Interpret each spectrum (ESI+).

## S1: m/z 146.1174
Very strong [>50%]: [100.1120 [C6H14N+ (CH2O2 lost)]]
Strong [15-50%]: [83.0855 [C6H11+ (CH5NO2 lost)]]
Medium [4-15%]: [55.0546 [C4H7+ (C3H9NO2 lost)],72.9371,90.9475,118.0651,122.0189,128.0195,128.0497,146.1173 [C7H16NO2+ (precursor)]]
Weak [<4%]: [100.0761]
Identity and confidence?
Composition C7H16NO2+; not identified further. Likely class: Carboxylic acids and derivatives. tR 7.6 min.

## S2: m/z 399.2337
Very strong [>50%]: [399.2345 [C17H31N6O5+ (precursor)]]
Strong [15-50%]: [158.0923 [C6H12N3O2+]]
Medium [4-15%]: [116.0706 [C5H10NO2+],175.1188 [C6H15N4O2+],197.1281 [C10H17N2O2+],382.2073 [C17H28N5O5+ (NH3 lost)]]
Weak [<4%]: [60.0559,70.0651 [C4H8N+],71.0855,86.0963 [C5H12N+],112.0867 [C5H10N3+],113.0711 [C5H9N2O+],115.0864 [C5H11N2O+],225.1230 [C11H17N2O3+],271.1767 [C12H23N4O3+],311.2082 [C15H27N4O3+ (C2H4N2O2 lost)],339.2031 [C16H27N4O4+ (CH4N2O lost)],357.2128 [C16H29N4O5+ (CH2N2 lost)]]
Identity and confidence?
Likely formula C17H30N6O5 ([M+H]+, ion C17H31N6O5+). Likely class: Polypeptides. tR 7.7 min.
Ranked candidates for C17H30N6O5 [M+H]+: CC(C)CC(NC(=O)C1CCC(=O)N1)C(=O)NC(CCCN=C(N)N)C(=O)O: 45%; Pyroglutamylisoleucylarginine, CCC(C)C(NC(=O)C1CCC(=O)N1)C(=O)NC(CCCN=C(N)N)C(=O)O: 12%; other: 43%

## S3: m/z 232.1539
Very strong [>50%]: [85.0283 [C4H5O2+],232.1539 [C11H22NO4+ (precursor)]]
Strong [15-50%]: [60.0810 [C3H10N+],173.0808 [C8H13O4+ (C3H9N lost)]]
Medium [4-15%]: [86.0964]
Weak [<4%]: [71.0491 [C4H7O+],87.0997]
What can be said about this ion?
C11H22NO4, seen as [M]+: CAR 4:0. Branching and the place of the chain on the backbone are not determined. Belongs to acylcarnitine. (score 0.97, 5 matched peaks). tR 7.8 min.

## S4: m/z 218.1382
Very strong [>50%]: [114.0913 [C6H12NO+],218.1381 [C10H20NO4+ (precursor)]]
Strong [15-50%]: [132.1018 [C6H14NO2+ (C4H6O2 lost)]]
Medium [4-15%]: [69.0699 [C5H9+],87.0440 [C4H7O2+],96.0807 [C6H10N+],115.0752 [C6H11O2+],194.9427]
Weak [<4%]: [97.0646]
Identity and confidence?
Composition C10H20NO4+; not identified further. Likely class: Fatty Acyls. tR 7.8 min.

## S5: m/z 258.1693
Very strong [>50%]: [258.1696 [C13H24NO4+ (precursor)]]
Strong [15-50%]: [58.0653 [C3H8N+]]
Medium [4-15%]: [123.1165 [C9H15+]]
Weak [<4%]: [50.9222,84.0808 [C5H10N+],140.1435 [C9H18N+],175.1778]
What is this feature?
Likely formula C13H23NO4 ([M+H]+, ion C13H24NO4+). tR 7.9 min.
Ranked candidates for C13H23NO4 [M+H]+: 4-oxo-4-(2,2,6,6-tetramethylpiperidin-4-yl)oxybutanoic acid, CC1(C)CC(OC(=O)CCC(=O)O)CC(C)(C)N1: 39%; COC(=O)CC(=O)OC1CC(C)(C)NC(C)(C)C1: 7%; other: 54%

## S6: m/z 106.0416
Very strong [>50%]: [70.0652 [C4H8N+ (HCl lost)],106.0417 [C4H9ClN+ (precursor)]]
Strong [15-50%]: [71.0730]
Medium [4-15%]: [89.0151 [C4H6Cl+ (NH3 lost)]]
Weak [<4%]: [53.0389,56.0497 [C3H6N+ (CH3Cl lost)]]
Best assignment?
Likely formula C4H8ClN ([M+H]+, ion C4H9ClN+). tR 7.9 min.
Ranked candidates for C4H8ClN [M+H]+: 1-chlorobutan-2-imine, CCC(=N)CCl: 20%; 3-chlorobut-2-en-2-amine, CC(N)=C(C)Cl: 20%; 3-chloro-2-methylprop-1-en-1-amine, CC(=CN)CCl: 7%; 1-chloro-2-methylprop-1-en-1-amine, CC(C)=C(N)Cl: 5%; other: 48%

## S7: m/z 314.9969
Very strong [>50%]: [171.9755 [C6H7BrN+],213.9860 [C8H9BrNO+],223.9703 [C9H7BrNO+ (C2H5NO3 lost)],269.9756 [C10H9BrNO3+ (CH3NO lost)]]
Strong [15-50%]: [197.9554 [C7H5BrNO+],227.9649 [C8H7BrNO2+ (C3H5NO2 lost)],240.9968 [C9H10BrN2O+ (C2H2O3 lost)],241.9806 [C9H9BrNO2+ (C2H3NO2 lost)],251.9653 [C10H7BrNO2+ (CH5NO2 lost)],279.9596 [C11H7BrNO3+ (H2O + NH3 lost)],297.9701 [C11H9BrNO4+ (NH3 lost)],314.9967 [C11H12BrN2O4+ (precursor)]]
Medium [4-15%]: [99.0076 [C4H3O3+],173.0459,195.9756 [C8H7BrN+],268.9914 [C10H10BrN2O2+ (CH2O2 lost)]]
Weak [<4%]: [141.9163,148.8331,262.9239,297.9023]
Which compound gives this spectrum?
Likely formula C11H11BrN2O4 ([M+H]+, ion C11H12BrN2O4+). tR 8.0 min.
Ranked candidates for C11H11BrN2O4 [M+H]+: NC(CC(=O)c1ccc(Br)cc1NC=O)C(=O)O (in silico): 12%; NC(CC(=O)c1cc(Br)ccc1NC=O)C(=O)O (in silico): 3%; other: 85%

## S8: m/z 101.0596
Very strong [>50%]: [55.0545 [C4H7+ (CH2O2 lost)],83.0854]
Strong [15-50%]: [59.0494 [C3H7O+ (C2H2O lost)],83.0491 [C5H7O+ (H2O lost)],101.0597 [C5H9O2+ (precursor)]]
Medium [4-15%]: [60.0447,73.0648 [C4H9O+ (CO lost)],98.0073]
Weak [<4%]: [59.9304,93.9178]
Annotation?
Likely formula C5H8O2 ([M+H]+, ion C5H9O2+). tR 8.0 min.
Ranked candidates for C5H8O2 [M+H]+: Methyl methacrylate, C=C(C)C(=O)OC: 25%; Tiglic acid, CC=C(C)C(=O)O: 5%; other: 70%

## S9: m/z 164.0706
Very strong [>50%]: [121.0647 [C8H9O+ (HNCO lost)],136.0757 [C8H10NO+ (CO lost)]]
Strong [15-50%]: [91.0542 [C7H7+ (C2H3NO2 lost)],119.0491 [C8H7O+ (CH3NO lost)],164.0705 [C9H10NO2+ (precursor)]]
Medium [4-15%]: [93.0698 [C7H9+ (C2HNO2 lost)],100.0244,146.0600 [C9H8NO+ (H2O lost)]]
Weak [<4%]: [147.0436]
Identity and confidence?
Composition C9H10NO2+; not identified further. tR 8.2 min.
Ranked candidates: Tyrosine, NC(Cc1ccc(O)cc1)C(=O)O as [M+H-H2O]+: 16%; O=CNC=Cc1ccc(O)cc1 as [M+H]+: 4%; other: 80%

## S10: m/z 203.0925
Very strong [>50%]: [160.0868 [C9H10N3+ (HNCO lost)],186.0661 [C10H8N3O+ (NH3 lost)],203.0927 [C10H11N4O+ (precursor)]]
Medium [4-15%]: [143.0603 [C9H7N2+ (CH4N2O lost)],159.0554 [C9H7N2O+ (CH4N2 lost)]]
Weak [<4%]: [133.0759,179.9633]
Annotation?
Composition C10H11N4O+; not identified further. tR 8.2 min.

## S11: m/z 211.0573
Very strong [>50%]: [211.0575 [C8H12NaO5+ (precursor)]]
Medium [4-15%]: [113.0582 [C4H10NaO2+ (C4H2O3 lost)]]
Weak [<4%]: [63.0265,181.8709,183.9616,188.2260]
Which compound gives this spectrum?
Composition C8H12NaO5+; not identified further. Another ion of the same compound would help confirm this. tR 8.3 min.

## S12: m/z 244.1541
Very strong [>50%]: [85.0283 [C4H5O2+],185.0806 [C9H13O4+ (C3H9N lost)],244.1543 [C12H22NO4+ (precursor)]]
Strong [15-50%]: [83.0491 [C5H7O+]]
Medium [4-15%]: [60.0810 [C3H10N+],101.0596 [C5H9O2+]]
Best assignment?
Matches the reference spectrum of CAR 5:1: C12H22NO4, ion [M]+. Belongs to acylcarnitine. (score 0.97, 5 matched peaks). tR 8.4 min.

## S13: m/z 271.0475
Very strong [>50%]: [170.0366 [C8H9ClNO+],180.0210 [C9H7ClNO+ (C2H5NO3 lost)],208.0158 [C10H7ClNO2+ (CH5NO2 lost)],226.0263 [C10H9ClNO3+ (CH3NO lost)],236.0106 [C11H7ClNO3+ (H2O + NH3 lost)]]
Strong [15-50%]: [128.0261 [C6H7ClN+],184.0161 [C8H7ClNO2+ (C3H5NO2 lost)],198.0317 [C9H9ClNO2+ (C2H3NO2 lost)],254.0212 [C11H9ClNO4+ (NH3 lost)],271.0475 [C11H12ClN2O4+ (precursor)]]
Medium [4-15%]: [99.0076 [C4H3O3+],154.0052 [C7H5ClNO+],166.0052 [C8H5ClNO+],197.0480 [C9H10ClN2O+ (C2H2O3 lost)],225.0425 [C10H10ClN2O2+ (CH2O2 lost)]]
Weak [<4%]: [152.0262]
What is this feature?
Likely formula C11H11ClN2O4 ([M+H]+, ion C11H12ClN2O4+). Likely class: Organooxygen compounds. tR 8.4 min.
Ranked candidates for C11H11ClN2O4 [M+H]+: NC(CC(=O)c1ccc(Cl)cc1NC=O)C(=O)O (in silico): 19%; other: 81%

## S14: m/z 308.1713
Very strong [>50%]: [290.1606 [C14H20N5O2+ (H2O lost)]]
Strong [15-50%]: [110.0711 [C5H8N3+],251.1497 [C12H19N4O2+ (C2H3NO lost)],308.1718 [C14H22N5O3+ (precursor)]]
Medium [4-15%]: [223.1555 [C11H19N4O+ (C3H3NO2 lost)]]
Best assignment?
Composition C14H22N5O3+; not identified further. Likely class: Carboxylic acids and derivatives. tR 8.5 min.

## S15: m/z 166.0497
Very strong [>50%]: [138.0549 [C7H8NO2+ (CO lost)]]
Strong [15-50%]: [67.0543 [C5H7+ (C3HNO3 lost)],95.0491 [C6H7O+ (C2HNO2 lost)],142.9668]
Medium [4-15%]: [102.0217,120.0806,166.0495 [C8H8NO3+ (precursor)]]
Weak [<4%]: [142.9560,142.9771]
Annotation?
Composition C8H8NO3+; not identified further. tR 8.7 min.

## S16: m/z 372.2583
Very strong [>50%]: [89.0596 [C4H9O2+],133.0858 [C6H13O3+],327.2007 [C14H31O8+ (C2H7N lost)]]
Strong [15-50%]: [177.1124 [C8H17O4+],372.2586 [C16H38NO8+ (precursor)]]
Medium [4-15%]: [58.0155,101.0103,221.1383,239.1483 [C10H23O6+],266.8507]
Weak [<4%]: [66.9241]
Annotation?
Likely formula C16H34O8 ([M+NH4]+, ion C16H38NO8+). Likely class: Organooxygen compounds. tR 8.7 min.
Ranked candidates for C16H34O8 [M+NH4]+: CCOCCOCCOCCOCCOCCOCCOCCO: 20%; other: 80%

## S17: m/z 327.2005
Very strong [>50%]: [89.0596 [C4H9O2+ from *CCOCCO],133.0858 [C6H13O3+ from *CCOCCOCCO]]
Strong [15-50%]: [177.1122 [C8H17O4+ from *CCOCCOCCOCCO]]
Medium [4-15%]: [327.2007 [C14H31O8+ (precursor)]]
Weak [<4%]: [107.0700,239.1485,283.1749]
Which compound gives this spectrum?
[M+H]+ of C14H30O8: heptaethylene glycol, OCCOCCOCCOCCOCCOCCOCCO. Likely class: Organooxygen compounds. tR 8.7 min.
Ranked candidates for C14H30O8 [M+H]+: heptaethylene glycol, OCCOCCOCCOCCOCCOCCOCCO: 97%; other: 3%

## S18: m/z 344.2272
Very strong [>50%]: [89.0596 [C4H9O2+ from *CCOCCO],133.0859 [C6H13O3+ from *CCOCCOCCO],327.2006 [C14H31O8+ (NH3 lost)]]
Strong [15-50%]: [177.1120 [C8H17O4+ from *CCOCCOCCOCCO]]
Medium [4-15%]: [63.9310,189.0547,202.1079,221.1385]
Which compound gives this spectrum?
[M+NH4]+ of C14H30O8: heptaethylene glycol, OCCOCCOCCOCCOCCOCCOCCO. Likely class: Organooxygen compounds. tR 8.7 min.
Ranked candidates for C14H30O8 [M+NH4]+: heptaethylene glycol, OCCOCCOCCOCCOCCOCCOCCO: 95%; other: 5%

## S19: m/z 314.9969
Very strong [>50%]: [213.9859 [C8H9BrNO+],223.9702 [C9H7BrNO+ (C2H5NO3 lost)],251.9651 [C10H7BrNO2+ (CH5NO2 lost)],269.9756 [C10H9BrNO3+ (CH3NO lost)],279.9600 [C11H7BrNO3+ (H2O + NH3 lost)]]
Strong [15-50%]: [171.9754 [C6H7BrN+],227.9650 [C8H7BrNO2+ (C3H5NO2 lost)],241.9805 [C9H9BrNO2+ (C2H3NO2 lost)],297.9706 [C11H9BrNO4+ (NH3 lost)],314.9968 [C11H12BrN2O4+ (precursor)]]
Medium [4-15%]: [99.0076 [C4H3O3+],195.9754 [C8H7BrN+],197.9548 [C7H5BrNO+],240.9964 [C9H10BrN2O+ (C2H2O3 lost)],268.9918 [C10H10BrN2O2+ (CH2O2 lost)]]
Weak [<4%]: [93.0573,173.0471,207.9749 [C9H7BrN+],209.9543 [C8H5BrNO+]]
What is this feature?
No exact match. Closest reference: Formylkynurenine, NC(CC(=O)c1ccccc1NC=O)C(=O)O ([M+H]+ 237.0870), shifted by +77.9105 (+Br -H). 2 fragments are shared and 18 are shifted. Likely C11H11BrN2O4, observed as [M+H]+. Probably a brominated form; the site is not known. tR 8.7 min.

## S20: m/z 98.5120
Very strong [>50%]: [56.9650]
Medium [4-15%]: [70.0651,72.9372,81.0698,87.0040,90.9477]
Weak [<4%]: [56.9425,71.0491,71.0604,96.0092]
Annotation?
No annotation. tR 8.8 min.

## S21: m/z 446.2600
Very strong [>50%]: [101.0710 [C4H9N2O+],159.1127 [C7H15N2O2+],242.1496 [C11H20N3O3+],243.1337 [C11H19N2O4+],260.1600 [C11H22N3O4+]]
Strong [15-50%]: [84.0444 [C4H6NO+],187.1075 [C8H15N2O3+],197.1284 [C10H17N2O2+],315.1651 [C13H23N4O5+]]
Medium [4-15%]: [72.0808 [C4H10N+],92.0774,92.0822,114.0917 [C6H12NO+],132.1019 [C6H14NO2+],228.1346 [C10H18N3O3+],242.8231,260.1352 [C9H18N5O4+],304.6946,305.2003,316.1505 [C13H22N3O6+],413.8377]
Weak [<4%]: [85.0552]
What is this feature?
Likely formula C19H35N5O7 ([M+H]+, ion C19H36N5O7+). Likely class: Carboxylic acids and derivatives. tR 8.9 min.
Ranked candidates for C19H35N5O7 [M+H]+: CC(C)CC(NC(=O)C(CCC(N)=O)NC(=O)C(NC(=O)C(N)CO)C(C)C)C(=O)O (in silico): 11%; other: 89%

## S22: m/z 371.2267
Very strong [>50%]: [89.0596 [C4H9O2+ from *CCOCCO],133.0858 [C6H13O3+ from *CCOCCOCCO]]
Medium [4-15%]: [177.1118 [C8H17O4+ from *CCOCCOCCOCCO],371.2283 [C16H35O9+ (precursor)]]
Weak [<4%]: [92.0793,197.9288,268.0215]
Annotation?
[M+H]+ of C16H34O9: Octaethylene glycol, OCCOCCOCCOCCOCCOCCOCCOCCO. Likely class: Organooxygen compounds. tR 9.0 min.
Ranked candidates for C16H34O9 [M+H]+: Octaethylene glycol, OCCOCCOCCOCCOCCOCCOCCOCCO: 92%; other: 8%

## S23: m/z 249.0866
Very strong [>50%]: [175.0865 [C10H11N2O+ (C2H2O3 lost)]]
Strong [15-50%]: [221.0920 [C11H13N2O3+ (CO lost)],231.0763 [C12H11N2O3+ (H2O lost)]]
Medium [4-15%]: [158.0602 [C10H8NO+ (C2H5NO3 lost)],185.0714 [C11H9N2O+ (CH2O2 + H2O lost)],203.0818 [C11H11N2O2+ (CH2O2 lost)],209.9628,249.0870 [C12H13N2O4+ (precursor)]]
Annotation?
Likely formula C12H12N2O4 ([M+H]+, ion C12H13N2O4+). tR 9.0 min.
Ranked candidates for C12H12N2O4 [M+H]+: 2-formamido-3-(5-hydroxy-1H-indol-3-yl)propanoic acid, O=CNC(Cc1c[nH]c2ccc(O)cc12)C(=O)O: 45%; O=CNC(CC1C(=O)Nc2ccccc21)C(=O)O (in silico): 3%; other: 52%

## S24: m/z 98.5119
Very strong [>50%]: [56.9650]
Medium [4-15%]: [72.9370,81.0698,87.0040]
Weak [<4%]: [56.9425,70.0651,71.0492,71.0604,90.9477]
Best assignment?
Unassigned. tR 9.0 min.

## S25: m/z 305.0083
Very strong [>50%]: [203.9975 [C8H8Cl2NO+],213.9819 [C9H6Cl2NO+ (C2H5NO3 lost)],241.9764 [C10H6Cl2NO2+ (CH5NO2 lost)],259.9871 [C10H8Cl2NO3+ (CH3NO lost)],269.9712 [C11H6Cl2NO3+ (H2O + NH3 lost)]]
Strong [15-50%]: [161.9870 [C6H6Cl2N+],217.9769 [C8H6Cl2NO2+ (C3H5NO2 lost)],231.0074,231.9921 [C9H8Cl2NO2+ (C2H3NO2 lost)],287.9819 [C11H8Cl2NO4+ (NH3 lost)],305.0093 [C11H11Cl2N2O4+ (precursor)]]
Medium [4-15%]: [74.0236 [C2H4NO2+],99.0077 [C4H3O3+],187.9664 [C7H4Cl2NO+],215.9614 [C8H4Cl2NO2+ (C3H7NO2 lost)],259.0036 [C10H9Cl2N2O2+ (CH2O2 lost)]]
Weak [<4%]: [143.8112,235.7662,271.8926]
Best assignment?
Likely formula C11H10Cl2N2O4 ([M+H]+, ion C11H11Cl2N2O4+). tR 9.1 min.

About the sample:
Sample origin: Homo sapiens
Method: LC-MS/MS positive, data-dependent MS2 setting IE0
Material: plasma
Dataset: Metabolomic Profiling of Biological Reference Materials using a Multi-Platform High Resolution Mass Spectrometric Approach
